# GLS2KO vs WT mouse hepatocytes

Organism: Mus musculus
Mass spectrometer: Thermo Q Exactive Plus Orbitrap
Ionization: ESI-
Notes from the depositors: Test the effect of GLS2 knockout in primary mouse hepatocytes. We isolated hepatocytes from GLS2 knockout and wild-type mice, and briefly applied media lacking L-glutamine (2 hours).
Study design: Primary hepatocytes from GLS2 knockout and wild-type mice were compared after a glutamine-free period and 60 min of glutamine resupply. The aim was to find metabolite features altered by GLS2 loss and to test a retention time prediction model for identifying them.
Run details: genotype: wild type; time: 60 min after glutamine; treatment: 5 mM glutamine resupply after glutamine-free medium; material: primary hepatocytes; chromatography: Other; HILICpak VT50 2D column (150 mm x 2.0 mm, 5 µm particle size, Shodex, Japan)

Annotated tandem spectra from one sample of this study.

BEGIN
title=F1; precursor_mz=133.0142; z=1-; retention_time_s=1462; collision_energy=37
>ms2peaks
133.0140|0.14 = C4H5O5- (precursor)
115.0036|1.00 = C4H3O4- loss of H2O
73.0239|0.08
72.9930|0.16 = C2HO3- loss of C2H4O2
71.0138|0.99 = C3H3O2- loss of CH2O3
END
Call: Composition C4H5O5-; not identified further.

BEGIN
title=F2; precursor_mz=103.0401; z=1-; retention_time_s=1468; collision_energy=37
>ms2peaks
103.0398|0.07 = C4H7O3- (precursor)
93.0325|0.05
59.0136|1.00 = C2H3O2- loss of C2H4O
57.0343|0.10 = C3H5O- loss of CH2O2
END
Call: Composition C4H7O3-; not identified further.

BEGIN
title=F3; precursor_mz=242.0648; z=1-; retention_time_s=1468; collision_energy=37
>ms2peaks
174.0778|0.33 = C7H12NO4- loss of CHNaO2
170.0441|0.44 = C5H9NNaO4- loss of C3H4O2
166.9416|0.06
130.0876|0.11 = C6H12NO2-
126.9059|0.07
125.9365|0.07
102.0560|1.00 = C4H8NO2-
END
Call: Likely formula C7H13NO4 ([M-H+HCOONa]-, ion C8H13NNaO6-). Likely class: Carboxylic acids and derivatives. This ion alone may not settle the call.

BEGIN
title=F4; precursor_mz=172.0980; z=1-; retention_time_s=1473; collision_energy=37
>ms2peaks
172.0983|1.00 = C8H14NO3- (precursor)
105.0915|0.05 = C5H13O2- loss of C3HNO
86.0613|0.23 = C4H8NO- loss of C4H6O2
85.0295|0.81 = C4H5O2- loss of C4H9NO
84.0819|0.33 = C5H10N- loss of C3H4O3
62.0652|0.04
57.0343|0.07 = C3H5O-
50.0318|0.05
END
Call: Composition C8H14NO3-; not identified further.

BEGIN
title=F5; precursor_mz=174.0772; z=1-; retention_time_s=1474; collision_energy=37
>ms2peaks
174.0775|0.03 = C7H12NO4- (precursor)
116.0716|0.03
102.0560|1.00 = C4H8NO2- loss of C3H4O2
75.0088|0.05 = C2H3O3- loss of C5H9NO
END
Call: Likely formula C7H13NO4 ([M-H]-, ion C7H12NO4-). Likely class: Carboxylic acids and derivatives.

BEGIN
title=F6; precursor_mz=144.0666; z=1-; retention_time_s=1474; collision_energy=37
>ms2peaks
126.0559|0.21 = C6H8NO2- loss of H2O
102.0560|0.43 = C4H8NO2- loss of C2H2O
71.0834|0.41
71.0794|0.53
64.9252|0.19
58.0296|1.00 = C2H4NO- loss of C4H6O2
END
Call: Likely formula C6H11NO3 ([M-H]-, ion C6H10NO3-). Likely class: Carboxylic acids and derivatives.
Candidates for C6H11NO3 [M-H]-, with the chance of each: 4-acetamidobutanoate, CC(=O)NCCCC(=O)O: 0.17; 3-acetamidobutanoic acid, CC(=O)NC(C)CC(=O)O: 0.11; 2-acetamidobutanoic acid, CCC(NC(C)=O)C(=O)O: 0.05; none of these: 0.67

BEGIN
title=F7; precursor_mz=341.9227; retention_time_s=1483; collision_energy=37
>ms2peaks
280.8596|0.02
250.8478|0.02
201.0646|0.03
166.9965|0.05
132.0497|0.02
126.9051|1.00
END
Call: No confident match or formula.

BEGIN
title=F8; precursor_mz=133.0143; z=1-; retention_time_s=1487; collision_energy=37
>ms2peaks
115.0035|0.81 = C4H3O4- loss of H2O
89.0988|0.22
71.0139|1.00 = C3H3O2- loss of CH2O3
69.0490|0.23
END
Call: Composition C4H5O5-; not identified further.

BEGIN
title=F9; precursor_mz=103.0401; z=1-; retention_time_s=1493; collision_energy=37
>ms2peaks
103.0401|0.14 = C4H7O3- (precursor)
59.0573|0.07
59.0138|1.00 = C2H3O2- loss of C2H4O
57.0343|0.08 = C3H5O- loss of CH2O2
END
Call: Composition C4H7O3-; not identified further.

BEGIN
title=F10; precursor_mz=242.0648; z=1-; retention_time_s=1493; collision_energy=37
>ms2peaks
174.0774|0.34 = C7H12NO4- loss of CHNaO2
170.0440|0.25 = C5H9NNaO4- loss of C3H4O2
116.0845|0.06
102.0560|1.00 = C4H8NO2-
END
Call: Likely formula C7H13NO4 ([M-H+HCOONa]-, ion C8H13NNaO6-). Likely class: Carboxylic acids and derivatives. This ion alone may not settle the call.

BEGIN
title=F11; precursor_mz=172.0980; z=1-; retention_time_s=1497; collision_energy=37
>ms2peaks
172.0984|0.88 = C8H14NO3- (precursor)
86.0613|0.28 = C4H8NO- loss of C4H6O2
85.0296|1.00 = C4H5O2- loss of C4H9NO
84.0821|0.40 = C5H10N- loss of C3H4O3
57.0344|0.09 = C3H5O-
51.9091|0.05
END
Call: Composition C8H14NO3-; not identified further.

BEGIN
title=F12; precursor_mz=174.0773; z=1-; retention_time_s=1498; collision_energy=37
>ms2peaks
174.0776|0.02 = C7H12NO4- (precursor)
116.0721|0.04
102.0561|1.00 = C4H8NO2- loss of C3H4O2
86.0248|0.01
75.0088|0.04
END
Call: Likely formula C7H13NO4 ([M-H]-, ion C7H12NO4-). Likely class: Carboxylic acids and derivatives.

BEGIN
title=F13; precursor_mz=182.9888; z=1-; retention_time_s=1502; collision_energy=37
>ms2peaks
112.9857|1.00 = C2F3O2- loss of CHF3
74.0419|0.03
68.9958|0.66 = CF3-
54.0158|0.03
END
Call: Composition C3HF6O2-; not identified further.

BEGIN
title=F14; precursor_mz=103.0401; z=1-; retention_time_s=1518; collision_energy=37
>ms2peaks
103.0401|0.09 = C4H7O3- (precursor)
59.0138|1.00 = C2H3O2- loss of C2H4O
57.0344|0.12 = C3H5O- loss of CH2O2
END
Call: Composition C4H7O3-; not identified further.

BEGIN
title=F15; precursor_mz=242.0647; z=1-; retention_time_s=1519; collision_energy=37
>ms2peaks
212.8458|0.06
174.0777|0.32 = C7H12NO4- loss of CHNaO2
170.0441|0.25 = C5H9NNaO4- loss of C3H4O2
130.0875|0.06 = C6H12NO2-
102.0561|1.00 = C4H8NO2-
END
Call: Likely formula C7H13NO4 ([M-H+HCOONa]-, ion C8H13NNaO6-). Likely class: Carboxylic acids and derivatives. This ion alone may not settle the call.

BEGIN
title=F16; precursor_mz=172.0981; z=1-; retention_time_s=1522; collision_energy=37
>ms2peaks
172.0982|1.00 = C8H14NO3- (precursor)
111.0817|0.05 = C7H11O- loss of CH3NO2
98.0333|0.04
86.0613|0.11 = C4H8NO- loss of C4H6O2
85.0296|0.81 = C4H5O2- loss of C4H9NO
84.0821|0.32 = C5H10N- loss of C3H4O3
57.0344|0.07 = C3H5O-
END
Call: Likely formula C8H15NO3 ([M-H]-, ion C8H14NO3-).
Candidates for C8H15NO3 [M-H]-, with the chance of each: CC(C)(C(=O)O)N1CCOCC1: 0.33; none of these: 0.67

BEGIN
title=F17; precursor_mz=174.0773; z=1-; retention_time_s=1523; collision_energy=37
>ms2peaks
174.0776|0.04 = C7H12NO4- (precursor)
116.0719|0.04 = C5H10NO2- loss of C2H2O2
102.0561|1.00 = C4H8NO2- loss of C3H4O2
75.0090|0.04 = C2H3O3- loss of C5H9NO
END
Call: Likely formula C7H13NO4 ([M-H]-, ion C7H12NO4-). Likely class: Carboxylic acids and derivatives.

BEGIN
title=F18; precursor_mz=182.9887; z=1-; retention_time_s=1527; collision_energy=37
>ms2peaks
136.8306|0.02
112.9858|1.00 = C2F3O2- loss of CHF3
76.8854|0.02
68.9958|0.57 = CF3-
END
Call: Composition C3HF6O2-; not identified further.

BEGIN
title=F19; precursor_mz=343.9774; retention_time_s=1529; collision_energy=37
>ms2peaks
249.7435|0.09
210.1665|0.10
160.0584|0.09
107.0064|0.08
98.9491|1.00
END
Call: Not annotated.

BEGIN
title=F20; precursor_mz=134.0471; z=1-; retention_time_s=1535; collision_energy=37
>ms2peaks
134.0474|1.00 = C5H4N5- (precursor)
126.9574|0.05
107.0362|0.32 = C4H3N4- loss of HCN
92.0255|0.05 = C4H2N3- loss of CH2N2
72.0369|0.07
END
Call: Composition C5H4N5-; not identified further.

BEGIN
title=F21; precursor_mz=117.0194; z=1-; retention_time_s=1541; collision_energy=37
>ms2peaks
117.0205|0.67 = C4H5O4- (precursor)
92.9279|0.18
77.9893|0.16
73.0295|1.00 = C3H5O2- loss of CO2
END
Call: Likely formula C4H6O4 ([M-H]-, ion C4H5O4-).
Candidates for C4H6O4 [M-H]-, with the chance of each: Succinic acid, O=C(O)CCC(=O)O: 0.36; CC(O)C(=O)C(=O)O: 0.06; Methylmalonic acid, CC(C(=O)O)C(=O)O: 0.06; none of these: 0.52

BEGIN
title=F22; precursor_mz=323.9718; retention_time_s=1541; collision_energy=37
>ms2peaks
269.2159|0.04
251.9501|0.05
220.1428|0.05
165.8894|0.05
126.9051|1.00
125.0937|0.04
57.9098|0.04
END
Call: Unknown.

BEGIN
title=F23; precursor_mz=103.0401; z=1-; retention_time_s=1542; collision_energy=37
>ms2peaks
103.0407|0.13 = C4H7O3- (precursor)
89.0036|0.07
59.0137|1.00 = C2H3O2- loss of C2H4O
57.0342|0.06 = C3H5O- loss of CH2O2
END
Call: Composition C4H7O3-; not identified further.

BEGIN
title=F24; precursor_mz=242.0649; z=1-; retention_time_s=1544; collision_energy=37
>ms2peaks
176.0493|0.06
174.0770|0.32 = C7H12NO4- loss of CHNaO2
170.0442|0.29 = C5H9NNaO4- loss of C3H4O2
130.0870|0.08 = C6H12NO2-
113.9460|0.05
102.0561|1.00 = C4H8NO2-
78.9344|0.05
72.0346|0.05
END
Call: Likely formula C7H13NO4 ([M-H+HCOONa]-, ion C8H13NNaO6-). This ion alone may not settle the call.

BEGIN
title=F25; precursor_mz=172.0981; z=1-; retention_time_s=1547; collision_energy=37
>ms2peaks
172.0983|1.00 = C8H14NO3- (precursor)
91.1065|0.06
86.0613|0.25 = C4H8NO- loss of C4H6O2
85.0297|0.96 = C4H5O2- loss of C4H9NO
84.0819|0.45 = C5H10N- loss of C3H4O3
83.0344|0.05
70.9403|0.05
68.0310|0.05
57.0344|0.11 = C3H5O-
END
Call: Composition C8H14NO3-; not identified further.

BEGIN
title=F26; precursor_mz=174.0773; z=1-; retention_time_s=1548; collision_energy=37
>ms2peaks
174.0777|0.01 = C7H12NO4- (precursor)
116.0718|0.02
102.0561|1.00 = C4H8NO2- loss of C3H4O2
75.0088|0.04 = C2H3O3- loss of C5H9NO
END
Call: Likely formula C7H13NO4 ([M-H]-, ion C7H12NO4-). Likely class: Carboxylic acids and derivatives.

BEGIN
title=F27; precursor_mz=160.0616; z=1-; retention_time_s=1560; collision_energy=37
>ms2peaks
131.9846|0.63
127.0401|0.06
103.9898|0.28
74.0248|0.40 = C2H4NO2- loss of C4H6O2
61.9883|0.06
59.0138|1.00 = C2H3O2-
57.9933|0.08 = CNO2-
END
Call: Composition C6H10NO4-; not identified further.

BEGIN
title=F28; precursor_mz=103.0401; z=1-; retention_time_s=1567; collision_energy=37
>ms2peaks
103.0401|0.13 = C4H7O3- (precursor)
59.0137|1.00 = C2H3O2- loss of C2H4O
57.0346|0.08 = C3H5O- loss of CH2O2
50.9468|0.08
END
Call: Composition C4H7O3-; not identified further.

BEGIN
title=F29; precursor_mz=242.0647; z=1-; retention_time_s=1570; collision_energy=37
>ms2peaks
174.0771|0.36 = C7H12NO4- loss of CHNaO2
170.0439|0.43 = C5H9NNaO4- loss of C3H4O2
113.0052|0.09
102.0559|1.00 = C4H8NO2-
82.0905|0.09
66.0633|0.10
END
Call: Likely formula C7H13NO4 ([M-H+HCOONa]-, ion C8H13NNaO6-). Likely class: Carboxylic acids and derivatives. This ion alone may not settle the call.

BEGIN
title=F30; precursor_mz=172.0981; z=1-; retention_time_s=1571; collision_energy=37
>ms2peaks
172.0979|1.00 = C8H14NO3- (precursor)
142.0152|0.07
128.0814|0.06
126.1678|0.07
100.0337|0.06
86.0613|0.13 = C4H8NO- loss of C4H6O2
85.0296|0.75 = C4H5O2- loss of C4H9NO
84.0819|0.35 = C5H10N- loss of C3H4O3
END
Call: Likely formula C8H15NO3 ([M-H]-, ion C8H14NO3-).
Candidates for C8H15NO3 [M-H]-, with the chance of each: CC(C)(C(=O)O)N1CCOCC1: 0.32; none of these: 0.68

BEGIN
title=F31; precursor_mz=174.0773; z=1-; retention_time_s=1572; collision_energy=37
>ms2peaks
174.0777|0.01 = C7H12NO4- (precursor)
156.0304|0.02
116.0717|0.03
112.0405|0.03
102.0561|1.00 = C4H8NO2- loss of C3H4O2
75.0087|0.03
74.0248|0.03
END
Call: Composition C7H12NO4-; not identified further. Likely class: Carboxylic acids and derivatives.

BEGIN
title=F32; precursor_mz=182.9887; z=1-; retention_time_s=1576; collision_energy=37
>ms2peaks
128.8688|0.03
112.9858|1.00 = C2F3O2- loss of CHF3
71.0788|0.03
68.9958|0.70 = CF3-
END
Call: Composition C3HF6O2-; not identified further.

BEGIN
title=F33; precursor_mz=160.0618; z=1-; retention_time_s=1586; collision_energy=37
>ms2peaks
131.9850|0.44
124.8428|0.09
103.9897|0.20
74.0248|0.32 = C2H4NO2- loss of C4H6O2
61.9882|0.09
59.0137|1.00 = C2H3O2-
END
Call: Composition C6H10NO4-; not identified further.
